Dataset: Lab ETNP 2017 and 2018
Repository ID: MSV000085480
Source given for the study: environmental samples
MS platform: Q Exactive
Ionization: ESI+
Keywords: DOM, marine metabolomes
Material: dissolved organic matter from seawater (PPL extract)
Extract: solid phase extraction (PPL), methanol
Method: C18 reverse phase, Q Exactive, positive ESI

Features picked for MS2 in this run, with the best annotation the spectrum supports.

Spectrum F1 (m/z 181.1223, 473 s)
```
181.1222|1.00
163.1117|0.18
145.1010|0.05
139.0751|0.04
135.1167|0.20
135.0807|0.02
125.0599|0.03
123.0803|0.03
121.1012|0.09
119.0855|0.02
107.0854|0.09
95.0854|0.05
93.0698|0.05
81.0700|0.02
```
Dihydroactinidiolide, C11H16O2, [M+H]+, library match (level 2). SMILES CC1(C)CCCC2(C)OC(=O)C=C12.
Peak formulas, by exact mass: m/z 181.1222 C11H17O2+ precursor; m/z 163.1117 C11H15O+ (H2O lost); m/z 139.0751 C8H11O2+ (C3H6 lost); m/z 135.1167 C10H15+ (CH2O2 lost); m/z 125.0599 C7H9O2+ (C4H8 lost); m/z 123.0803 C8H11O+ (C3H6O lost); m/z 119.0855 C9H11+ (C2H6O2 lost); m/z 107.0854 C8H11+ (C3H6O2 lost); m/z 95.0854 C7H11+ (C4H6O2 lost); m/z 93.0698 C7H9+ (C4H8O2 lost); m/z 81.0700 C6H9+

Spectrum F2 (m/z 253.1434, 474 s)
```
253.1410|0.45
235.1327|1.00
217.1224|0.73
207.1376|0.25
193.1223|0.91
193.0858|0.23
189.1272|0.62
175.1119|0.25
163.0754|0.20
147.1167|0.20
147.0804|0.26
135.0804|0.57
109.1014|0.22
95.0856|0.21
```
C14H21O4+; most likely C14H20O4 as [M+H]+. No structure assigned.
Peak formulas, by exact mass: m/z 253.1410 C14H21O4+ precursor; m/z 235.1327 C14H19O3+ (H2O lost); m/z 217.1224 C14H17O2+ (2 H2O lost); m/z 207.1376 C13H19O2+ (CH2O2 lost); m/z 193.1223 C12H17O2+ (C2H4O2 lost); m/z 193.0858 C11H13O3+ (C3H8O lost); m/z 189.1272 C13H17O+ (CH2O2 + H2O lost); m/z 175.1119 C12H15O+ (C2H6O3 lost); m/z 163.0754 C10H11O2+ (C4H10O2 lost); m/z 147.1167 C11H15+; m/z 147.0804 C10H11O+; m/z 135.0804 C9H11O+; m/z 109.1014 C8H13+; m/z 95.0856 C7H11+

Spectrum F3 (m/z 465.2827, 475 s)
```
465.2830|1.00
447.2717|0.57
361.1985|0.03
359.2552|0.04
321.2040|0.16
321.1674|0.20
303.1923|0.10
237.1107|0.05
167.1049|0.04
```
C24H42NaO7+; most likely C24H42O7 as [M+Na]+. No structure assigned.
Peak formulas, by exact mass: m/z 465.2830 C24H42NaO7+ precursor; m/z 447.2717 C24H40NaO6+ (H2O lost); m/z 361.1985 C19H30NaO5+; m/z 359.2552 C21H36NaO3+; m/z 321.2040 C17H30NaO4+; m/z 321.1674 C16H26NaO5+; m/z 303.1923 C17H28NaO3+; m/z 237.1107 C11H18NaO4+; m/z 167.1049 C8H16NaO2+

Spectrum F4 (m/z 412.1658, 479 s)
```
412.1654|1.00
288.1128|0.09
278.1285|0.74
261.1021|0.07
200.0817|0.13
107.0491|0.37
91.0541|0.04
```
C25H21N3O3, seen as [M+H]+. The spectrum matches Coelenteramide, O=C(Cc1ccc(O)cc1)Nc1ncc(-c2ccc(O)cc2)nc1Cc1ccccc1 (MSI level 2). Class: Benzenoids > Benzene and substituted derivatives.
Peak formulas, by exact mass: m/z 412.1654 C25H22N3O3+ precursor; m/z 288.1128 C18H14N3O+; m/z 278.1285 C17H16N3O+ from *Nc1ncc(-c2ccc(O)cc2)nc1Cc1ccccc1; m/z 261.1021 C17H13N2O+ from *c1ncc(-c2ccc(O)cc2)nc1Cc1ccccc1; m/z 200.0817 C11H10N3O+; m/z 107.0491 C7H7O+ hydroxybenzyl; m/z 91.0541 C7H7+ benzyl/tropylium

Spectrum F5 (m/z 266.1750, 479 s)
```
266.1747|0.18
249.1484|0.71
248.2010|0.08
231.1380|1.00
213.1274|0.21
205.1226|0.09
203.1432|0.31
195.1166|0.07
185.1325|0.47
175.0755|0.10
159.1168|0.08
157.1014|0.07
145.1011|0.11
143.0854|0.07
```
C15H24NO3+; most likely C15H20O3 as [M+NH4]+. No structure assigned.
Peak formulas, by exact mass: m/z 266.1747 C15H24NO3+ precursor; m/z 249.1484 C15H21O3+ (NH3 lost); m/z 231.1380 C15H19O2+ (H2O + NH3 lost); m/z 213.1274 C15H17O+ (2 H2O + NH3 lost); m/z 205.1226 C13H17O2+ (C2H7NO lost); m/z 203.1432 C14H19O+ (CH5NO2 lost); m/z 195.1166 C15H15+ (H9NO3 lost); m/z 185.1325 C14H17+ (CH7NO3 lost); m/z 159.1168 C12H15+; m/z 157.1014 C12H13+; m/z 143.0854 C11H11+

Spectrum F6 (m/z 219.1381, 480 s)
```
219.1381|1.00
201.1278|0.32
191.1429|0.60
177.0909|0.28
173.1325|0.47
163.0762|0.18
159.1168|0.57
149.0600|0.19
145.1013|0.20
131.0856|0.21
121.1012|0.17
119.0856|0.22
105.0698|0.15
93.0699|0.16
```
Ion formula C14H19O2+; adduct and structure open.
Peak formulas, by exact mass: m/z 219.1381 C14H19O2+ precursor; m/z 201.1278 C14H17O+ (H2O lost); m/z 191.1429 C13H19O+ (CO lost); m/z 177.0909 C11H13O2+ (C3H6 lost); m/z 173.1325 C13H17+ (CH2O2 lost); m/z 163.0762 C10H11O2+ (C4H8 lost); m/z 159.1168 C12H15+ (C2H4O2 lost); m/z 149.0600 C9H9O2+ (C5H10 lost); m/z 131.0856 C10H11+ (C4H8O2 lost); m/z 119.0856 C9H11+; m/z 105.0698 C8H9+; m/z 93.0699 C7H9+

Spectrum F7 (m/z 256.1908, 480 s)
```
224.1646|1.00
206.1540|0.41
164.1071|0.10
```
C14H26NO3+; most likely C14H25NO3 as [M+H]+. No structure assigned.
Peak formulas, by exact mass: m/z 224.1646 C13H22NO2+ (CH4O lost); m/z 206.1540 C13H20NO+ (CH6O2 lost)

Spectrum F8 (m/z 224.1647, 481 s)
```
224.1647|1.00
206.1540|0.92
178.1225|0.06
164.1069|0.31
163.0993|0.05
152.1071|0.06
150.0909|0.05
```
Ion formula C13H22NO2+; adduct and structure open.
Peak formulas, by exact mass: m/z 224.1647 C13H22NO2+ precursor; m/z 206.1540 C13H20NO+ (H2O lost); m/z 178.1225 C11H16NO+ (C2H6O lost); m/z 164.1069 C10H14NO+ (C3H8O lost); m/z 152.1071 C9H14NO+ (C4H8O lost); m/z 150.0909 C9H12NO+ (C4H10O lost)

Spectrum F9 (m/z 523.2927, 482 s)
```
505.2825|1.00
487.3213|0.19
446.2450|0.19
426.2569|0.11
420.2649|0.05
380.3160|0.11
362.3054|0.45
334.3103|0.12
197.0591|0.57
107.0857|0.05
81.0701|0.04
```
Not annotated.

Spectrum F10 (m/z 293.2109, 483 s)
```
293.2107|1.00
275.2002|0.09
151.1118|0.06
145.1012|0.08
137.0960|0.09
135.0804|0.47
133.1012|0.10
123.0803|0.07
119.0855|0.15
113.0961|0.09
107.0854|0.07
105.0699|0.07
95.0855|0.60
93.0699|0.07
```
Ion formula C18H29O3+; adduct and structure open.
Peak formulas, by exact mass: m/z 293.2107 C18H29O3+ precursor; m/z 275.2002 C18H27O2+ (H2O lost); m/z 151.1118 C10H15O+; m/z 137.0960 C9H13O+; m/z 135.0804 C9H11O+; m/z 123.0803 C8H11O+; m/z 119.0855 C9H11+; m/z 113.0961 C7H13O+; m/z 107.0854 C8H11+; m/z 105.0699 C8H9+; m/z 95.0855 C7H11+; m/z 93.0699 C7H9+

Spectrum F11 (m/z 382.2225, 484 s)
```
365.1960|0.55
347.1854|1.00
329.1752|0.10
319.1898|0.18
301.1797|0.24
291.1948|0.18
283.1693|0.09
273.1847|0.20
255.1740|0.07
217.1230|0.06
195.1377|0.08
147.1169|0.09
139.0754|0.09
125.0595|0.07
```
C20H32NO6+; most likely C20H28O6 as [M+NH4]+. No structure assigned.
Peak formulas, by exact mass: m/z 365.1960 C20H29O6+ (NH3 lost); m/z 347.1854 C20H27O5+ (H2O + NH3 lost); m/z 329.1752 C20H25O4+ (2 H2O + NH3 lost); m/z 319.1898 C19H27O4+ (CH5NO2 lost); m/z 301.1797 C19H25O3+ (CH7NO3 lost); m/z 291.1948 C18H27O3+ (C2H5NO3 lost); m/z 283.1693 C19H23O2+ (CH9NO4 lost); m/z 273.1847 C18H25O2+; m/z 255.1740 C18H23O+; m/z 217.1230 C14H17O2+; m/z 195.1377 C12H19O2+; m/z 147.1169 C11H15+; m/z 139.0754 C8H11O2+; m/z 125.0595 C7H9O2+

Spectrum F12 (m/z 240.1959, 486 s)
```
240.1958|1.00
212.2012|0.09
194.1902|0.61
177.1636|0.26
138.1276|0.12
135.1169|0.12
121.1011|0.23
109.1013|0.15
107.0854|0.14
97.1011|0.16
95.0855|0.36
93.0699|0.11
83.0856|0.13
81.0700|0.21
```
Ion formula C14H26NO2+; adduct and structure open.
Peak formulas, by exact mass: m/z 240.1958 C14H26NO2+ precursor; m/z 212.2012 C13H26NO+ (CO lost); m/z 194.1902 C13H24N+ (CH2O2 lost); m/z 177.1636 C13H21+ (CH5NO2 lost); m/z 138.1276 C9H16N+; m/z 135.1169 C10H15+; m/z 109.1013 C8H13+; m/z 107.0854 C8H11+; m/z 97.1011 C7H13+; m/z 95.0855 C7H11+; m/z 93.0699 C7H9+; m/z 83.0856 C6H11+; m/z 81.0700 C6H9+

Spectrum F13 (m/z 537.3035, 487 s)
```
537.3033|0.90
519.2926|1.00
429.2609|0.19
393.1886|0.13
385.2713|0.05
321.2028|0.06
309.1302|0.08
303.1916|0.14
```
C27H46NaO9+; most likely C27H46O9 as [M+Na]+. No structure assigned.
Peak formulas, by exact mass: m/z 537.3033 C27H46NaO9+ precursor; m/z 519.2926 C27H44NaO8+ (H2O lost); m/z 429.2609 C24H38NaO5+; m/z 393.1886 C19H30NaO7+; m/z 385.2713 C23H38NaO3+; m/z 321.2028 C17H30NaO4+; m/z 309.1302 C14H22NaO6+

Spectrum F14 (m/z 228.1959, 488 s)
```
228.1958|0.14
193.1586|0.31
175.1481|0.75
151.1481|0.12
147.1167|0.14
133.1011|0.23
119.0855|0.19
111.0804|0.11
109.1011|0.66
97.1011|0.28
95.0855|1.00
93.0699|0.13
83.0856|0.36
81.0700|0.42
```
Ion formula C13H26NO2+; adduct and structure open. Likely class: Fatty Acyls.
Peak formulas, by exact mass: m/z 228.1958 C13H26NO2+ precursor; m/z 193.1586 C13H21O+ (H2O + NH3 lost); m/z 175.1481 C13H19+ (2 H2O + NH3 lost); m/z 151.1481 C11H19+ (C2H7NO2 lost); m/z 147.1167 C11H15+ (C2H11NO2 lost); m/z 119.0855 C9H11+; m/z 111.0804 C7H11O+; m/z 109.1011 C8H13+; m/z 97.1011 C7H13+; m/z 95.0855 C7H11+; m/z 93.0699 C7H9+; m/z 83.0856 C6H11+; m/z 81.0700 C6H9+

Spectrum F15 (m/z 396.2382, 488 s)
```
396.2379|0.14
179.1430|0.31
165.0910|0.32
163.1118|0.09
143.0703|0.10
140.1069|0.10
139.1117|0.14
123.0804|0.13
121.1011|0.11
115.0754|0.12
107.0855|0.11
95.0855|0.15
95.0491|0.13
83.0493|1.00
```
Ion formula C21H34NO6+; adduct and structure open.
Peak formulas, by exact mass: m/z 396.2379 C21H34NO6+ precursor; m/z 179.1430 C12H19O+; m/z 165.0910 C10H13O2+; m/z 163.1118 C11H15O+; m/z 143.0703 C7H11O3+; m/z 140.1069 C8H14NO+; m/z 139.1117 C9H15O+; m/z 123.0804 C8H11O+; m/z 115.0754 C6H11O2+; m/z 107.0855 C8H11+; m/z 95.0855 C7H11+; m/z 95.0491 C6H7O+; m/z 83.0493 C5H7O+

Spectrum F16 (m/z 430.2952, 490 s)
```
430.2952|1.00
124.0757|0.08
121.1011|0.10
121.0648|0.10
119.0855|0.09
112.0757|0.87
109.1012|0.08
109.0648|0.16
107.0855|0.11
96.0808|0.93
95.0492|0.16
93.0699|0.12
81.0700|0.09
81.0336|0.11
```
Ion formula C26H40NO4+; adduct and structure open.
Peak formulas, by exact mass: m/z 430.2952 C26H40NO4+ precursor; m/z 124.0757 C7H10NO+; m/z 121.0648 C8H9O+; m/z 119.0855 C9H11+; m/z 112.0757 C6H10NO+; m/z 109.1012 C8H13+; m/z 109.0648 C7H9O+; m/z 107.0855 C8H11+; m/z 96.0808 C6H10N+; m/z 95.0492 C6H7O+; m/z 93.0699 C7H9+; m/z 81.0700 C6H9+; m/z 81.0336 C5H5O+

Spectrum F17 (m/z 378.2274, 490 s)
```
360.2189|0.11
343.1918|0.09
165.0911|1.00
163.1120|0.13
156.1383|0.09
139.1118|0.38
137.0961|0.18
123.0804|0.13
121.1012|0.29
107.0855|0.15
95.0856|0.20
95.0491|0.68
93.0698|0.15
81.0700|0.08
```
Ion formula C21H32NO5+; adduct and structure open.
Peak formulas, by exact mass: m/z 165.0911 C10H13O2+; m/z 163.1120 C11H15O+; m/z 156.1383 C9H18NO+; m/z 139.1118 C9H15O+; m/z 137.0961 C9H13O+; m/z 123.0804 C8H11O+; m/z 107.0855 C8H11+; m/z 95.0856 C7H11+; m/z 95.0491 C6H7O+; m/z 93.0698 C7H9+; m/z 81.0700 C6H9+

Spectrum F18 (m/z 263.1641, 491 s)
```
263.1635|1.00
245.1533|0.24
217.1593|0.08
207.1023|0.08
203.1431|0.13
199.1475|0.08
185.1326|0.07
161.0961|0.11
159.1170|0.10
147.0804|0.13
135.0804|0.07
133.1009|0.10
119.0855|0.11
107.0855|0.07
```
Ion formula C16H23O3+; adduct and structure open.
Peak formulas, by exact mass: m/z 263.1635 C16H23O3+ precursor; m/z 245.1533 C16H21O2+ (H2O lost); m/z 217.1593 C15H21O+ (CH2O2 lost); m/z 207.1023 C12H15O3+ (C4H8 lost); m/z 203.1431 C14H19O+ (C2H4O2 lost); m/z 199.1475 C15H19+ (CH2O2 + H2O lost); m/z 185.1326 C14H17+ (C2H6O3 lost); m/z 161.0961 C11H13O+; m/z 159.1170 C12H15+; m/z 147.0804 C10H11O+; m/z 135.0804 C9H11O+; m/z 119.0855 C9H11+; m/z 107.0855 C8H11+

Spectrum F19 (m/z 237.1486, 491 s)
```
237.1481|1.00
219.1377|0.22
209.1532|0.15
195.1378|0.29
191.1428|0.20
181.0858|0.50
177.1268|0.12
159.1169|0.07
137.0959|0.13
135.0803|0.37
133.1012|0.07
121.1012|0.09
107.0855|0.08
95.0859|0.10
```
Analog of Terrecyclic Acid (C=C1C(=O)CC2C3CCC(C(=O)O)C12CC3(C)C); mass difference -12.0000, -C. Formula C14H20O3, [M+H]+. The scaffold is a hypothesis.
Peak formulas, by exact mass: m/z 237.1481 C14H21O3+ precursor; m/z 219.1377 C14H19O2+ (H2O lost); m/z 209.1532 C13H21O2+ (CO lost); m/z 195.1378 C12H19O2+ (C2H2O lost); m/z 191.1428 C13H19O+ (CH2O2 lost); m/z 181.0858 C10H13O3+ (C4H8 lost); m/z 177.1268 C12H17O+ (C2H4O2 lost); m/z 159.1169 C12H15+ (C2H6O3 lost); m/z 135.0803 C9H11O+; m/z 107.0855 C8H11+; m/z 95.0859 C7H11+

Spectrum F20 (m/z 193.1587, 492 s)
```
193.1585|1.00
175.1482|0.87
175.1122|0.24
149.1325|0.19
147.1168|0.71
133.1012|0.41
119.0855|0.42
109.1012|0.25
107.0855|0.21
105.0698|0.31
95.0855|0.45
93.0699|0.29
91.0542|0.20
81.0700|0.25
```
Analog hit: 12-Hydroxy lauric acid | O=C(O)CCCCCCCCCCCO | [M+H-2H2O]+ | delta +12.0000 | +C. Ion formula C13H21O+. The scaffold is a hypothesis. Co-elutes with F14, which gives this ion as a fragment: possibly formed in the source.
Peak formulas, by exact mass: m/z 193.1585 C13H21O+ precursor; m/z 175.1482 C13H19+ (H2O lost); m/z 149.1325 C11H17+ (C2H4O lost); m/z 147.1168 C11H15+ (C2H6O lost); m/z 119.0855 C9H11+ (C4H10O lost); m/z 109.1012 C8H13+ (C5H8O lost); m/z 107.0855 C8H11+ (C5H10O lost); m/z 105.0698 C8H9+ (C5H12O lost); m/z 95.0855 C7H11+ (C6H10O lost); m/z 93.0699 C7H9+; m/z 91.0542 C7H7+; m/z 81.0700 C6H9+

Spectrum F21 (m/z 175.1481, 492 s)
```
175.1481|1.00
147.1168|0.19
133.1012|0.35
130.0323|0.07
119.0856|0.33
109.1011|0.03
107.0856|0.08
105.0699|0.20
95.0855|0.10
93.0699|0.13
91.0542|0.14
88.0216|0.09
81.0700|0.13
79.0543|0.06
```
Ion formula C13H19+; adduct and structure open. May be an in-source fragment.
Peak formulas, by exact mass: m/z 175.1481 C13H19+ precursor; m/z 147.1168 C11H15+ (C2H4 lost); m/z 119.0856 C9H11+ (C4H8 lost); m/z 109.1011 C8H13+ (C5H6 lost); m/z 107.0856 C8H11+ (C5H8 lost); m/z 105.0699 C8H9+ (C5H10 lost); m/z 95.0855 C7H11+ (C6H8 lost); m/z 93.0699 C7H9+ (C6H10 lost); m/z 91.0542 C7H7+ (C6H12 lost); m/z 81.0700 C6H9+ (C7H10 lost); m/z 79.0543 C6H7+ (C7H12 lost)

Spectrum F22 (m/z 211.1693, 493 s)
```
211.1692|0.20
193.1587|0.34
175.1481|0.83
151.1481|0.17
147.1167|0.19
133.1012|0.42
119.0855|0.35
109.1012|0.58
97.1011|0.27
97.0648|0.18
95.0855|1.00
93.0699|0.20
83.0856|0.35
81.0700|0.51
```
Ion formula C13H23O2+; adduct and structure open.
Peak formulas, by exact mass: m/z 211.1692 C13H23O2+ precursor; m/z 193.1587 C13H21O+ (H2O lost); m/z 175.1481 C13H19+ (2 H2O lost); m/z 151.1481 C11H19+ (C2H4O2 lost); m/z 147.1167 C11H15+ (C2H8O2 lost); m/z 109.1012 C8H13+; m/z 97.1011 C7H13+; m/z 97.0648 C6H9O+; m/z 95.0855 C7H11+; m/z 93.0699 C7H9+; m/z 83.0856 C6H11+; m/z 81.0700 C6H9+

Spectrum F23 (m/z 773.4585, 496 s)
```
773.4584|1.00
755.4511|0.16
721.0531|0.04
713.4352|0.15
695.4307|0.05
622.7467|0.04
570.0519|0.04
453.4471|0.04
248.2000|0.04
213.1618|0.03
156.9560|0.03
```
No confident match or formula.

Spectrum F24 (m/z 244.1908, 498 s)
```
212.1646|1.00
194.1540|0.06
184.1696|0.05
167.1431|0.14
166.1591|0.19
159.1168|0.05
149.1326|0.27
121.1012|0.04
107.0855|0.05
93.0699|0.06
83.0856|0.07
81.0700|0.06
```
C13H26NO3+; most likely C13H25NO3 as [M+H]+. No structure assigned.
Peak formulas, by exact mass: m/z 212.1646 C12H22NO2+ (CH4O lost); m/z 194.1540 C12H20NO+ (CH6O2 lost); m/z 184.1696 C11H22NO+ (C2H4O2 lost); m/z 167.1431 C11H19O+ (C2H7NO2 lost); m/z 166.1591 C11H20N+ (C2H6O3 lost); m/z 159.1168 C12H15+ (CH11NO3 lost); m/z 149.1326 C11H17+ (C2H9NO3 lost); m/z 107.0855 C8H11+; m/z 93.0699 C7H9+; m/z 83.0856 C6H11+; m/z 81.0700 C6H9+

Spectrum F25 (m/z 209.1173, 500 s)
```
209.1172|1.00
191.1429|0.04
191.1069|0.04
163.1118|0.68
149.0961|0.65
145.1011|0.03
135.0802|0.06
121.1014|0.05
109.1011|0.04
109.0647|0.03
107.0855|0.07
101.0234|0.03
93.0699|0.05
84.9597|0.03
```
Ion formula C12H17O3+; adduct and structure open.
Peak formulas, by exact mass: m/z 209.1172 C12H17O3+ precursor; m/z 191.1069 C12H15O2+ (H2O lost); m/z 163.1118 C11H15O+ (CH2O2 lost); m/z 149.0961 C10H13O+ (C2H4O2 lost); m/z 135.0802 C9H11O+ (C3H6O2 lost); m/z 109.1011 C8H13+; m/z 109.0647 C7H9O+; m/z 107.0855 C8H11+; m/z 101.0234 C4H5O3+; m/z 93.0699 C7H9+

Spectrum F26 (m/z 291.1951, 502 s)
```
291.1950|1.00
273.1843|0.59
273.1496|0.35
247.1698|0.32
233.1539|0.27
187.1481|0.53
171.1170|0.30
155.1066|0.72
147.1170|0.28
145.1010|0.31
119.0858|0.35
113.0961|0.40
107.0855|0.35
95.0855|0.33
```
Ion formula C18H27O3+; adduct and structure open.
Peak formulas, by exact mass: m/z 291.1950 C18H27O3+ precursor; m/z 273.1843 C18H25O2+ (H2O lost); m/z 247.1698 C16H23O2+ (C2H4O lost); m/z 233.1539 C15H21O2+ (C3H6O lost); m/z 187.1481 C14H19+; m/z 171.1170 C13H15+; m/z 155.1066 C9H15O2+; m/z 147.1170 C11H15+; m/z 119.0858 C9H11+; m/z 113.0961 C7H13O+; m/z 107.0855 C8H11+; m/z 95.0855 C7H11+

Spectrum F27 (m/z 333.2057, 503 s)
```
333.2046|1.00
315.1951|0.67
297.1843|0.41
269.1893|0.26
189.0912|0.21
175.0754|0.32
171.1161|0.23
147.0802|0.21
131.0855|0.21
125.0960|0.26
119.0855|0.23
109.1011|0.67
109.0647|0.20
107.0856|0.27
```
Ion formula C20H29O4+; adduct and structure open.
Peak formulas, by exact mass: m/z 333.2046 C20H29O4+ precursor; m/z 315.1951 C20H27O3+ (H2O lost); m/z 297.1843 C20H25O2+ (2 H2O lost); m/z 269.1893 C19H25O+ (CH2O2 + H2O lost); m/z 189.0912 C12H13O2+; m/z 175.0754 C11H11O2+; m/z 171.1161 C13H15+; m/z 147.0802 C10H11O+; m/z 131.0855 C10H11+; m/z 125.0960 C8H13O+; m/z 119.0855 C9H11+; m/z 109.1011 C8H13+; m/z 109.0647 C7H9O+; m/z 107.0856 C8H11+

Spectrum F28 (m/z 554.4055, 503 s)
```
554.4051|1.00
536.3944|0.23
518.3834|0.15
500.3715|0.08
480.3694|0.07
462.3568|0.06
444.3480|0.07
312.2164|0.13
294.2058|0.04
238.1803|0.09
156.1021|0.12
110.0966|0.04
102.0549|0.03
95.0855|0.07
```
C31H56NO7+; most likely C31H55NO7 as [M+H]+. No structure assigned.
Peak formulas, by exact mass: m/z 554.4051 C31H56NO7+ precursor; m/z 536.3944 C31H54NO6+ (H2O lost); m/z 518.3834 C31H52NO5+ (2 H2O lost); m/z 480.3694 C28H50NO5+ (C3H6O2 lost); m/z 462.3568 C28H48NO4+ (C3H8O3 lost); m/z 444.3480 C28H46NO3+; m/z 312.2164 C17H30NO4+; m/z 294.2058 C17H28NO3+; m/z 238.1803 C14H24NO2+; m/z 156.1021 C8H14NO2+; m/z 110.0966 C7H12N+; m/z 102.0549 C4H8NO2+; m/z 95.0855 C7H11+

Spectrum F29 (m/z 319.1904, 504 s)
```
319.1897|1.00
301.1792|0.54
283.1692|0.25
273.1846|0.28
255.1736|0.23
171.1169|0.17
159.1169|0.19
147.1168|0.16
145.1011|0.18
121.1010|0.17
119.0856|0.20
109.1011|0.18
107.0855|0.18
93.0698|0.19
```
Ion formula C19H27O4+; adduct and structure open.
Peak formulas, by exact mass: m/z 319.1897 C19H27O4+ precursor; m/z 301.1792 C19H25O3+ (H2O lost); m/z 283.1692 C19H23O2+ (2 H2O lost); m/z 273.1846 C18H25O2+ (CH2O2 lost); m/z 255.1736 C18H23O+ (CH2O2 + H2O lost); m/z 171.1169 C13H15+; m/z 159.1169 C12H15+; m/z 147.1168 C11H15+; m/z 119.0856 C9H11+; m/z 109.1011 C8H13+; m/z 107.0855 C8H11+; m/z 93.0698 C7H9+

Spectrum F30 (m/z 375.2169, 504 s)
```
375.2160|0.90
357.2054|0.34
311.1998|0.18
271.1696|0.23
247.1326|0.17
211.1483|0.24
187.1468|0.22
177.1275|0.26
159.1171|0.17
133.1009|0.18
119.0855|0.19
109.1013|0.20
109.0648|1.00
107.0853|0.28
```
Ion formula C22H31O5+; adduct and structure open.
Peak formulas, by exact mass: m/z 375.2160 C22H31O5+ precursor; m/z 357.2054 C22H29O4+ (H2O lost); m/z 311.1998 C21H27O2+ (CH2O2 + H2O lost); m/z 271.1696 C18H23O2+; m/z 247.1326 C15H19O3+; m/z 211.1483 C16H19+; m/z 177.1275 C12H17O+; m/z 159.1171 C12H15+; m/z 119.0855 C9H11+; m/z 109.1013 C8H13+; m/z 109.0648 C7H9O+; m/z 107.0853 C8H11+
